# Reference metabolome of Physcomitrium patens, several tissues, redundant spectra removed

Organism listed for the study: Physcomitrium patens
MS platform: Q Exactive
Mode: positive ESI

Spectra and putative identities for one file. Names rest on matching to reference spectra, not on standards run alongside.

{"Spectrum": "F1", "SelectedIonMz": 203.1503, "ChargeState": "1+", "CollisionEnergy": 27.5, "mz": [56.0502, 60.0452, 60.0817, 70.0658, 71.0610, 74.0607, 84.0450, 84.0815, 86.0606, 88.0874, 98.0607, 102.0552, 112.0763, 114.0552, 115.0870, 116.0707, 133.0973, 140.0707, 158.1288, 172.1092, 186.0764, 203.1521], "intensity": [153, 222, 54, 1000, 279, 165, 138, 40, 86, 222, 57, 222, 46, 396, 78, 402, 45, 65, 155, 57, 61, 445], "ann": ["", "", "", "C4H8N+", "C3H7N2+", "", "", "", "", "C3H10N3+", "", "", "", "", "C5H11N2O+ loss of C3H8N2O", "C5H10NO2+ loss of C3H9N3", "C5H13N2O2+ loss of C3H6N2", "", "C7H16N3O+ loss of CH3NO", "C7H14N3O2+ loss of CH5N", "", "C8H19N4O2+ (precursor)"]}
Call: Formula C8H18N4O2, ion [M+H]+. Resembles Symmetric dimethylarginine (OC(=O)C(N)CCCNC(=NC)NC) but not peak for peak; possibly an isomer. The isomer N,N-dimethylarginine (CN(C)C(=N)NCCCC(N)C(=O)O) fits about as well. Belongs to Organic acids and derivatives > Carboxylic acids and derivatives.

{"Spectrum": "F2", "SelectedIonMz": 204.0867, "ChargeState": "1+", "CollisionEnergy": 27.5, "mz": [58.0658, 59.0738, 60.0452, 60.0814, 61.0290, 68.0502, 72.0816, 84.0449, 85.0291, 96.0447, 97.0289, 99.0444, 110.0600, 114.0554, 126.0553, 136.0758, 144.0659, 145.0498, 168.0656, 204.0866], "intensity": [33, 22, 1000, 32, 22, 85, 26, 122, 84, 121, 126, 31, 28, 89, 156, 22, 28, 27, 41, 161], "ann": ["", "", "C2H6NO+", "", "", "C4H6N+", "", "C4H6NO+", "C4H5O2+", "C5H6NO+", "C5H5O2+", "", "", "C5H8NO2+ loss of C3H6O3", "C6H8NO2+ loss of C2H6O3", "", "", "", "C8H10NO3+ loss of 2 H2O", "C8H14NO5+ (precursor)"]}
Call: Ion formula C8H14NO5+; adduct and structure open. Class: Organooxygen compounds. Estimated probability 1.00.

{"Spectrum": "F3", "SelectedIonMz": 204.0867, "ChargeState": "1+", "CollisionEnergy": 27.5, "mz": [60.0452, 68.0501, 84.0449, 85.0290, 96.0448, 97.0289, 99.0445, 114.0551, 126.0551, 145.0498, 168.0657, 204.0864], "intensity": [1000, 38, 67, 84, 60, 64, 30, 49, 78, 28, 22, 121], "ann": ["C2H6NO+", "", "C4H6NO+", "C4H5O2+", "C5H6NO+", "C5H5O2+", "", "C5H8NO2+ loss of C3H6O3", "C6H8NO2+ loss of C2H6O3", "", "", "C8H14NO5+ (precursor)"]}
Call: Ion formula C8H14NO5+; adduct and structure open. Estimated probability 1.00.
Structure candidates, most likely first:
CC1=NC2C(O1)OC(CO)C(O)C2O as [M+H]+ (8%)
N-acetylglucosamine, CC(=O)NC1C(O)OC(CO)C(O)C1O as [M+H-H2O]+ (6%)
N-Acetyl-glucopyranosylamine, CC(=O)NC1OC(CO)C(O)C(O)C1O as [M+H-H2O]+ (4%)
not listed (82%)

{"Spectrum": "F4", "SelectedIonMz": 205.0971, "ChargeState": "1+", "CollisionEnergy": 27.5, "mz": [60.0450, 74.0243, 85.0289, 91.0547, 115.0541, 117.0578, 117.0701, 118.0654, 130.0653, 132.0808, 142.0647, 143.0728, 144.0808, 146.0600, 149.0235, 159.0916, 170.0602, 188.0706], "intensity": [27, 27, 21, 38, 49, 23, 32, 533, 35, 127, 48, 59, 216, 1000, 22, 96, 73, 811], "ann": ["", "C2H4NO2+", "", "C7H7+", "C9H7+ loss of C2H6N2O2", "", "C9H9+ loss of C2H4N2O2", "C8H8N+ (*c1c[nH]c2ccccc12)", "C9H8N+ indolylmethyl (quinolinium)", "C9H10N+ (*Cc1c[nH]c2ccccc12)", "C10H8N+ loss of CH5NO2", "", "C10H10N+ loss of CH3NO2", "C9H8NO+ loss of C2H5NO", "", "C10H11N2+ tryptophan immonium", "C11H8NO+ loss of H2O + NH3", "C11H10NO2+ loss of NH3"]}
Call: [M+H]+ of Tryptophan (C11H12N2O2); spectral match. NC(Cc1c[nH]c2ccccc12)C(=O)O. Belongs to Organoheterocyclic compounds / Indoles and derivatives.

{"Spectrum": "F5", "SelectedIonMz": 207.1016, "ChargeState": "1+", "CollisionEnergy": 27.5, "mz": [67.0550, 71.0498, 79.0548, 91.0547, 93.0704, 95.0497, 105.0703, 107.0495, 109.0287, 117.0701, 119.0858, 121.0649, 128.0624, 133.1016, 143.0853, 145.0652, 147.0807, 161.0962, 166.0521, 171.0802, 189.0909, 207.1018], "intensity": [197, 189, 233, 331, 57, 180, 158, 1000, 109, 125, 176, 73, 89, 86, 96, 76, 108, 196, 95, 59, 137, 61], "ann": ["C5H7+", "C4H7O+", "C6H7+", "C7H7+", "C7H9+", "C6H7O+", "C8H9+", "C7H7O+", "C6H5O2+ loss of C6H10O", "C9H9+ loss of C3H6O3", "C9H11+ loss of C3H4O3", "C8H9O+ loss of C4H6O2", "", "C10H13+ loss of C2H2O3", "C11H11+ loss of CH2O2 + H2O", "C10H9O+ loss of C2H6O2", "C10H11O+ loss of C2H4O2", "C11H13O+ loss of CH2O2", "", "C12H11O+ loss of 2 H2O", "C12H13O2+ loss of H2O", "C12H15O3+ (precursor)"]}
Call: Ion formula C12H15O3+; adduct and structure open. Estimated probability 1.00.

{"Spectrum": "F6", "SelectedIonMz": 207.1379, "ChargeState": "1+", "CollisionEnergy": 27.5, "mz": [67.0549, 81.0705, 85.0654, 91.0548, 93.0703, 95.0495, 95.0859, 105.0699, 107.0858, 109.0651, 119.0858, 121.1013, 123.0806, 123.1169, 131.0856, 133.0647, 147.1167, 149.0961, 151.0753, 165.1269, 189.1278, 207.1377], "intensity": [44, 186, 37, 56, 45, 69, 102, 97, 246, 166, 96, 62, 168, 36, 30, 34, 120, 129, 1000, 79, 69, 162], "ann": ["C5H7+", "C6H9+", "", "C7H7+", "C7H9+", "C6H7O+", "C7H11+", "C8H9+", "C8H11+", "C7H9O+ loss of C6H10O", "C9H11+ loss of C4H8O2", "C9H13+ loss of C4H6O2", "C8H11O+ loss of C5H8O", "", "", "", "C11H15+ loss of C2H4O2", "C10H13O+ loss of C3H6O", "C9H11O2+ loss of C4H8", "C11H17O+ loss of C2H2O", "C13H17O+ loss of H2O", "C13H19O2+ (precursor)"]}
Call: Ion formula C13H19O2+; adduct and structure open. Estimated probability 1.00.

{"Spectrum": "F7", "SelectedIonMz": 207.1380, "ChargeState": "1+", "CollisionEnergy": 27.5, "mz": [69.0341, 79.0549, 81.0704, 91.0548, 95.0497, 95.0859, 105.0703, 107.0859, 109.0652, 119.0857, 121.0653, 121.1015, 123.0807, 126.1026, 130.0654, 131.0857, 147.1167, 149.0959, 151.0753, 165.1277, 189.1281, 207.1379], "intensity": [189, 159, 343, 352, 395, 255, 480, 748, 208, 276, 140, 283, 453, 165, 254, 243, 469, 750, 1000, 216, 280, 532], "ann": ["C4H5O+", "C6H7+", "C6H9+", "C7H7+", "C6H7O+", "C7H11+", "C8H9+", "C8H11+", "C7H9O+ loss of C6H10O", "C9H11+ loss of C4H8O2", "C8H9O+ loss of C5H10O", "C9H13+ loss of C4H6O2", "C8H11O+ loss of C5H8O", "", "", "C10H11+ loss of C3H8O2", "C11H15+ loss of C2H4O2", "C10H13O+ loss of C3H6O", "C9H11O2+ loss of C4H8", "C11H17O+ loss of C2H2O", "C13H17O+ loss of H2O", "C13H19O2+ (precursor)"]}
Call: Ion formula C13H19O2+; adduct and structure open. Estimated probability 1.00.

{"Spectrum": "F8", "SelectedIonMz": 209.1172, "ChargeState": "1+", "CollisionEnergy": 27.5, "mz": [53.0392, 56.9655, 57.0341, 65.0393, 67.0549, 70.0656, 75.0449, 79.0548, 81.0341, 91.0546, 95.0859, 105.0703, 107.0492, 107.0858, 109.0651, 121.1009, 123.9742, 135.0804, 137.0700, 138.1431, 202.7852], "intensity": [29, 39, 48, 35, 44, 26, 37, 63, 33, 169, 21, 101, 24, 1000, 81, 23, 21, 823, 23, 21, 25], "ann": ["", "", "C3H5O+", "", "C5H7+", "", "", "C6H7+", "", "C7H7+", "", "C8H9+", "", "C8H11+", "C7H9O+", "", "", "C9H11O+ loss of C3H6O2", "", "", ""]}
Call: Ion formula C12H17O3+; adduct and structure open. Estimated probability 1.00.

{"Spectrum": "F9", "SelectedIonMz": 209.1172, "ChargeState": "1+", "CollisionEnergy": 27.5, "mz": [53.0392, 56.9655, 57.0341, 65.0393, 67.0549, 70.0656, 75.0449, 79.0548, 81.0341, 91.0546, 95.0859, 105.0703, 107.0492, 107.0858, 109.0651, 121.1009, 123.9742, 135.0804, 137.0700, 138.1431, 202.7852], "intensity": [29, 39, 48, 35, 44, 26, 37, 63, 33, 169, 21, 101, 24, 1000, 81, 23, 21, 823, 23, 21, 25], "ann": ["", "", "C3H5O+", "", "C5H7+", "", "", "C6H7+", "", "C7H7+", "", "C8H9+", "", "C8H11+", "C7H9O+", "", "", "C9H11O+ loss of C3H6O2", "", "", ""]}
Call: Ion formula C12H17O3+; adduct and structure open. Estimated probability 1.00.

{"Spectrum": "F10", "SelectedIonMz": 209.1536, "ChargeState": "1+", "CollisionEnergy": 27.5, "mz": [57.0706, 67.0549, 71.0497, 79.0547, 81.0705, 91.0546, 93.0703, 95.0497, 95.0860, 105.0703, 107.0858, 109.0651, 109.1014, 121.1012, 123.0806, 131.0853, 133.1017, 135.0805, 149.0961, 173.1326, 191.1433, 209.1531], "intensity": [45, 72, 31, 43, 61, 49, 54, 56, 54, 54, 75, 1000, 160, 32, 76, 82, 28, 315, 26, 53, 150, 50], "ann": ["C4H9+", "C5H7+", "", "C6H7+", "C6H9+", "C7H7+", "C7H9+", "C6H7O+", "C7H11+", "C8H9+", "C8H11+", "C7H9O+", "C8H13+", "", "C8H11O+ loss of C5H10O", "C10H11+ loss of C3H10O2", "", "C9H11O+ loss of C4H10O", "", "C13H17+ loss of 2 H2O", "C13H19O+ loss of H2O", "C13H21O2+ (precursor)"]}
Call: C13H21O2+; most likely C13H20O2 as [M+H]+. No structure assigned. Estimated probability 0.83.

{"Spectrum": "F11", "SelectedIonMz": 211.0965, "ChargeState": "1+", "CollisionEnergy": 27.5, "mz": [56.9655, 57.0706, 59.0500, 67.0185, 67.0550, 68.9979, 69.0342, 81.0343, 95.0494, 95.0861, 117.0629, 123.0442, 127.0392, 139.0391, 151.0390, 153.0546, 155.0339, 165.0555, 165.0912, 169.0497, 193.0861, 211.0963], "intensity": [69, 87, 35, 60, 59, 29, 44, 34, 84, 36, 30, 272, 92, 273, 408, 39, 1000, 47, 45, 99, 139, 745], "ann": ["", "C4H9+", "", "C4H3O+", "C5H7+", "", "C4H5O+", "", "C6H7O+", "", "", "C7H7O2+ loss of C4H8O2", "C6H7O3+ loss of C5H8O", "C7H7O3+ loss of C4H8O", "C8H7O3+ loss of C3H8O", "", "C7H7O4+ loss of C4H8", "C9H9O3+ loss of C2H6O", "C10H13O2+ loss of CH2O2", "C8H9O4+ loss of C3H6", "C11H13O3+ loss of H2O", "C11H15O4+ (precursor)"]}
Call: C11H15O4+; most likely C11H14O4 as [M+H]+. No structure assigned. Class: Organooxygen compounds. Estimated probability 0.97.
Structure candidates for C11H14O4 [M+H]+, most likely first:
phlorisovalerophenone, CC(C)CC(=O)c1c(O)cc(O)cc1O (32%)
not listed (68%)

{"Spectrum": "F12", "SelectedIonMz": 212.1281, "ChargeState": "1+", "CollisionEnergy": 27.5, "mz": [55.0550, 56.9656, 69.0344, 81.0340, 81.0706, 82.0085, 83.0862, 84.0449, 85.0290, 86.0609, 98.0606, 102.0556, 107.0495, 110.0608, 111.0448, 127.0393, 130.0500, 136.0757, 152.0711, 166.0862, 194.0810, 212.1275], "intensity": [190, 99, 87, 88, 94, 81, 152, 255, 259, 114, 111, 136, 93, 72, 125, 107, 1000, 93, 99, 104, 127, 559], "ann": ["C4H7+", "", "C4H5O+", "C5H5O+", "C6H9+", "", "C6H11+", "C4H6NO+", "C4H5O2+", "C4H8NO+", "C5H8NO+", "C4H8NO2+", "C7H7O+", "C6H8NO+", "C6H7O2+", "C6H7O3+ loss of C5H11N", "C5H8NO3+ loss of C6H10", "C8H10NO+ loss of C3H8O2", "C8H10NO2+ loss of C3H8O", "C9H12NO2+ loss of C2H6O", "", "C11H18NO3+ (precursor)"]}
Call: Ion formula C11H18NO3+; adduct and structure open. Estimated probability 0.96.

{"Spectrum": "F13", "SelectedIonMz": 212.1645, "ChargeState": "1+", "CollisionEnergy": 27.5, "mz": [55.0550, 56.0502, 67.0549, 70.0658, 71.0497, 79.0548, 81.0705, 84.0813, 85.0655, 91.0546, 93.0703, 95.0494, 95.0860, 97.0654, 105.0702, 107.0859, 110.0966, 117.0704, 133.1014, 135.1171, 194.1540, 212.1642], "intensity": [61, 62, 405, 500, 75, 286, 699, 394, 46, 243, 482, 80, 275, 54, 44, 153, 220, 45, 58, 166, 151, 1000], "ann": ["C4H7+", "C3H6N+", "C5H7+", "C4H8N+", "C4H7O+", "C6H7+", "C6H9+", "C5H10N+", "C5H9O+", "C7H7+", "C7H9+", "C6H7O+", "C7H11+", "C6H9O+", "C8H9+", "C8H11+", "C7H12N+", "C9H9+ loss of C3H13NO2", "C10H13+ loss of C2H9NO2", "C10H15+ loss of C2H7NO2", "C12H20NO+ loss of H2O", "C12H22NO2+ (precursor)"]}
Call: Ion formula C12H22NO2+; adduct and structure open. Estimated probability 0.99.

{"Spectrum": "F14", "SelectedIonMz": 213.1484, "ChargeState": "1+", "CollisionEnergy": 27.5, "mz": [55.0550, 67.0549, 69.0705, 71.0498, 79.0549, 81.0705, 85.0652, 91.0547, 93.0704, 95.0859, 97.0652, 105.0702, 111.0809, 117.0702, 131.0856, 133.1011, 135.1171, 149.1325, 159.1169, 177.1272, 195.1385, 213.1493], "intensity": [86, 273, 79, 1000, 155, 319, 229, 130, 369, 205, 187, 106, 84, 104, 133, 85, 149, 93, 201, 232, 156, 91], "ann": ["C4H7+", "C5H7+", "C5H9+", "C4H7O+", "C6H7+", "C6H9+", "C5H9O+", "C7H7+", "C7H9+", "C7H11+", "C6H9O+", "C8H9+", "C7H11O+", "C9H9+ loss of C3H12O3", "C10H11+ loss of C2H10O3", "C10H13+ loss of C2H8O3", "C10H15+ loss of C2H6O3", "C11H17+ loss of CH2O2 + H2O", "C12H15+ loss of 3 H2O", "C12H17O+ loss of 2 H2O", "C12H19O2+ loss of H2O", "C12H21O3+ (precursor)"]}
Call: Ion formula C12H21O3+; adduct and structure open. Estimated probability 1.00.

{"Spectrum": "F15", "SelectedIonMz": 213.1486, "ChargeState": "1+", "CollisionEnergy": 27.5, "mz": [55.0549, 56.9655, 67.0549, 71.0498, 72.9378, 79.0546, 81.0704, 85.0654, 90.9484, 91.0545, 93.0703, 95.0493, 95.0860, 97.0652, 107.0860, 113.9638, 131.0856, 133.1011, 159.1170, 172.9768, 177.1272, 213.1469], "intensity": [207, 225, 379, 1000, 166, 303, 539, 214, 163, 158, 344, 153, 180, 194, 200, 201, 174, 192, 209, 254, 232, 135], "ann": ["C4H7+", "", "C5H7+", "C4H7O+", "", "C6H7+", "C6H9+", "C5H9O+", "", "C7H7+", "C7H9+", "C6H7O+", "C7H11+", "C6H9O+", "C8H11+", "", "C10H11+ loss of C2H10O3", "C10H13+ loss of C2H8O3", "C12H15+ loss of 3 H2O", "", "C12H17O+ loss of 2 H2O", "C12H21O3+ (precursor)"]}
Call: Ion formula C12H21O3+; adduct and structure open. Estimated probability 1.00.

{"Spectrum": "F16", "SelectedIonMz": 219.1738, "ChargeState": "1+", "CollisionEnergy": 27.5, "mz": [55.0549, 81.0704, 91.0545, 95.0861, 105.0701, 107.0858, 117.0700, 119.0857, 121.1013, 133.1011, 145.1015, 161.1319, 203.1429, 219.1743], "intensity": [18, 27, 31, 18, 24, 40, 19, 58, 74, 40, 27, 45, 336, 1000], "ann": ["C4H7+", "C6H9+", "C7H7+", "C7H11+", "C8H9+", "C8H11+", "C9H9+", "C9H11+", "C9H13+ loss of C6H10O", "C10H13+ loss of C5H10O", "C11H13+ loss of C4H10O", "C12H17+ loss of C3H6O", "C14H19O+ loss of CH4", "C15H23O+ (precursor)"]}
Call: Ion formula C15H23O+; adduct and structure open. Estimated probability 1.00.

{"Spectrum": "F17", "SelectedIonMz": 220.0970, "ChargeState": "1+", "CollisionEnergy": 27.5, "mz": [56.9656, 57.0710, 73.0289, 79.0552, 84.0453, 91.0551, 96.0246, 103.0550, 105.0703, 106.9019, 121.0657, 131.0499, 137.0605, 164.0701, 174.0917, 192.0664, 205.1595, 220.0961], "intensity": [227, 146, 105, 160, 354, 219, 111, 268, 938, 111, 107, 122, 108, 109, 605, 188, 366, 1000], "ann": ["", "C4H9+", "C3H5O2+", "C6H7+", "C4H6NO+", "C7H7+", "", "C8H7+", "C8H9+", "", "C8H9O+ loss of C4H5NO2", "C9H7O+ loss of C3H7NO2", "C8H9O2+ loss of C4H5NO", "C9H10NO2+ loss of C3H4O", "C11H12NO+ loss of CH2O2", "C10H10NO3+ loss of C2H4", "", "C12H14NO3+ (precursor)"]}
Call: Ion formula C12H14NO3+; adduct and structure open. Estimated probability 0.97.

{"Spectrum": "F18", "SelectedIonMz": 220.1178, "ChargeState": "1+", "CollisionEnergy": 27.5, "mz": [57.0705, 59.0500, 67.0549, 69.0709, 70.0293, 72.0450, 73.0291, 83.0499, 85.0654, 86.0968, 90.0555, 95.0496, 98.0242, 103.0757, 116.0347, 124.0760, 142.0868, 184.0972, 202.1078, 220.1181], "intensity": [50, 55, 44, 31, 80, 133, 33, 25, 71, 33, 1000, 88, 110, 87, 165, 183, 69, 126, 210, 252], "ann": ["C4H9+", "C3H7O+", "C5H7+", "C5H9+", "C3H4NO+", "C3H6NO+", "C3H5O2+", "C5H7O+", "C5H9O+", "C5H12N+", "C3H8NO2+", "C6H7O+", "C4H4NO2+", "C5H11O2+ (*C(O)C(C)(C)CO)", "C4H6NO3+ (*C(=O)NCCC(=O)O)", "C7H10NO+ loss of C2H8O4", "C7H12NO2+ loss of C2H6O3", "C9H14NO3+ loss of 2 H2O", "C9H16NO4+ loss of H2O", "C9H18NO5+ (precursor)"]}
Call: [M+H]+ of pantothenic acid (C9H17NO5); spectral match. CC(C)(CO)C(O)C(=O)NCCC(=O)O. Class: Organic oxygen compounds > Organooxygen compounds.

{"Spectrum": "F19", "SelectedIonMz": 224.1757, "ChargeState": "1+", "CollisionEnergy": 27.5, "mz": [72.0814, 75.8969, 78.9249, 97.0656, 99.0921, 123.9639, 126.1028, 128.1189, 207.1510, 224.1755], "intensity": [869, 61, 55, 276, 84, 65, 1000, 187, 108, 920], "ann": ["C4H10N+", "", "", "C6H9O+", "C5H11N2+", "", "C6H12N3+ loss of C6H10O", "C6H14N3+ loss of C6H8O", "", "C12H22N3O+ (precursor)"]}
Call: C12H22N3O+; most likely C12H21N3O as [M+H]+. No structure assigned. Estimated probability 0.81.

{"Spectrum": "F20", "SelectedIonMz": 225.1484, "ChargeState": "1+", "CollisionEnergy": 27.5, "mz": [71.0498, 81.0705, 83.0496, 85.0288, 95.0861, 97.0651, 99.0445, 99.0809, 105.0703, 107.0860, 109.0651, 119.0857, 121.1014, 123.0806, 123.1172, 127.0757, 147.1168, 149.0962, 155.1064, 179.1429, 207.1383, 225.1477], "intensity": [645, 204, 382, 153, 315, 289, 505, 255, 239, 795, 571, 149, 564, 1000, 173, 225, 281, 473, 134, 273, 224, 470], "ann": ["C4H7O+", "C6H9+", "C5H7O+", "C4H5O2+", "C7H11+", "C6H9O+", "C5H7O2+", "C6H11O+", "C8H9+", "C8H11+", "C7H9O+", "C9H11+", "C9H13+", "C8H11O+", "C9H15+", "C7H11O2+ loss of C6H10O", "C11H15+ loss of C2H6O3", "C10H13O+ loss of C3H8O2", "C9H15O2+ loss of C4H6O", "C12H19O+ loss of CH2O2", "C13H19O2+ loss of H2O", "C13H21O3+ (precursor)"]}
Call: Ion formula C13H21O3+; adduct and structure open. Estimated probability 1.00.

{"Spectrum": "F21", "SelectedIonMz": 225.1487, "ChargeState": "1+", "CollisionEnergy": 27.5, "mz": [69.0706, 71.0498, 79.0549, 81.0704, 83.0861, 95.0861, 97.0653, 99.0445, 105.0701, 107.0859, 109.0651, 121.1014, 123.0806, 123.1170, 125.0964, 147.1166, 149.0961, 165.1274, 167.1066, 183.1380, 207.1379, 225.1485], "intensity": [75, 455, 51, 129, 96, 135, 177, 1000, 62, 406, 234, 203, 205, 180, 84, 70, 128, 148, 233, 344, 101, 216], "ann": ["C5H9+", "C4H7O+", "C6H7+", "C6H9+", "C6H11+", "C7H11+", "C6H9O+", "C5H7O2+", "C8H9+", "C8H11+", "C7H9O+", "C9H13+", "C8H11O+", "C9H15+", "C8H13O+", "C11H15+ loss of C2H6O3", "C10H13O+ loss of C3H8O2", "C11H17O+ loss of C2H4O2", "C10H15O2+ loss of C3H6O", "C11H19O2+ loss of C2H2O", "C13H19O2+ loss of H2O", "C13H21O3+ (precursor)"]}
Call: Ion formula C13H21O3+; adduct and structure open. Estimated probability 1.00.

{"Spectrum": "F22", "SelectedIonMz": 227.1279, "ChargeState": "1+", "CollisionEnergy": 27.5, "mz": [55.0550, 67.0550, 68.9977, 69.0342, 79.0547, 81.0705, 83.0861, 91.0548, 93.0702, 95.0496, 100.1126, 107.0859, 109.0650, 109.1015, 111.0807, 125.0962, 135.0807, 153.0910, 169.0859, 185.1175, 186.0342, 195.1016], "intensity": [177, 68, 89, 69, 82, 156, 370, 330, 115, 322, 127, 485, 299, 116, 1000, 143, 128, 500, 671, 216, 86, 480], "ann": ["C4H7+", "C5H7+", "C3HO2+", "C4H5O+", "C6H7+", "C6H9+", "C6H11+", "C7H7+", "C7H9+", "C6H7O+", "", "C8H11+", "C7H9O+", "C8H13+", "C7H11O+", "C8H13O+", "C9H11O+ loss of C3H8O3", "C9H13O2+ loss of C3H6O2", "C9H13O3+ loss of C3H6O", "C10H17O3+ loss of C2H2O", "", "C11H15O3+ loss of CH4O"]}
Call: C12H19O4+; most likely C12H18O4 as [M+H]+. No structure assigned. Class: Keto acids and derivatives. Estimated probability 0.94.

{"Spectrum": "F23", "SelectedIonMz": 229.1433, "ChargeState": "1+", "CollisionEnergy": 27.5, "mz": [55.0551, 57.0343, 59.0499, 67.0549, 81.0707, 83.0862, 91.0551, 109.1015, 119.0858, 173.1184, 229.1428], "intensity": [89, 226, 55, 1000, 183, 89, 57, 897, 83, 159, 257], "ann": ["C4H7+", "C3H5O+", "C3H7O+", "C5H7+", "C6H9+", "C6H11+", "C7H7+", "C8H13+", "C9H11+", "C9H17O3+ loss of C3H4O", "C12H21O4+ (precursor)"]}
Call: C12H21O4+; most likely C12H20O4 as [M+H]+. No structure assigned. Estimated probability 0.97.

{"Spectrum": "F24", "SelectedIonMz": 229.1435, "ChargeState": "1+", "CollisionEnergy": 27.5, "mz": [56.9656, 67.0549, 69.0708, 71.0498, 81.0707, 91.0546, 95.0501, 95.0864, 109.1015, 119.0861, 122.0789, 123.1169, 127.1117, 133.1016, 137.0965, 151.1109, 155.1069, 161.0966, 173.1180, 179.1071, 197.1183, 221.8640], "intensity": [40, 165, 113, 48, 52, 27, 85, 54, 1000, 43, 27, 122, 317, 58, 109, 30, 38, 31, 75, 112, 79, 26], "ann": ["", "C5H7+", "C5H9+", "C4H7O+", "C6H9+", "", "C6H7O+", "C7H11+", "C8H13+", "C9H11+", "", "C9H15+", "C8H15O+", "C10H13+ loss of C2H8O4", "C9H13O+ loss of C3H8O3", "", "", "", "C9H17O3+ loss of C3H4O", "C11H15O2+ loss of CH6O2", "C11H17O3+ loss of CH4O", ""]}
Call: C12H21O4+; most likely C12H20O4 as [M+H]+. No structure assigned. Class: Keto acids and derivatives. Estimated probability 0.99.

{"Spectrum": "F25", "SelectedIonMz": 229.1546, "ChargeState": "1+", "CollisionEnergy": 27.5, "mz": [53.0017, 58.0659, 60.0816, 65.9370, 68.0501, 70.0658, 72.0816, 84.0449, 96.0811, 98.0607, 114.0551, 114.0912, 118.0878, 124.0759, 142.0863, 170.0816, 229.1545], "intensity": [11, 79, 93, 12, 17, 550, 20, 14, 35, 18, 57, 30, 12, 38, 408, 20, 1000], "ann": ["", "C3H8N+", "C3H10N+", "", "", "C4H8N+", "", "", "C6H10N+", "", "C5H8NO2+", "C6H12NO+", "", "C7H10NO+", "C7H12NO2+ loss of C4H9NO", "", "C11H21N2O3+ (precursor)"]}
Call: Ion formula C11H21N2O3+; adduct and structure open. Class: Carboxylic acids and derivatives. Estimated probability 0.99.
Structure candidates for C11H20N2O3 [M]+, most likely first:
Tmap, CC(C(=O)N1CCCC1C(=O)[O-])[N+](C)(C)C (30%)
not listed (70%)
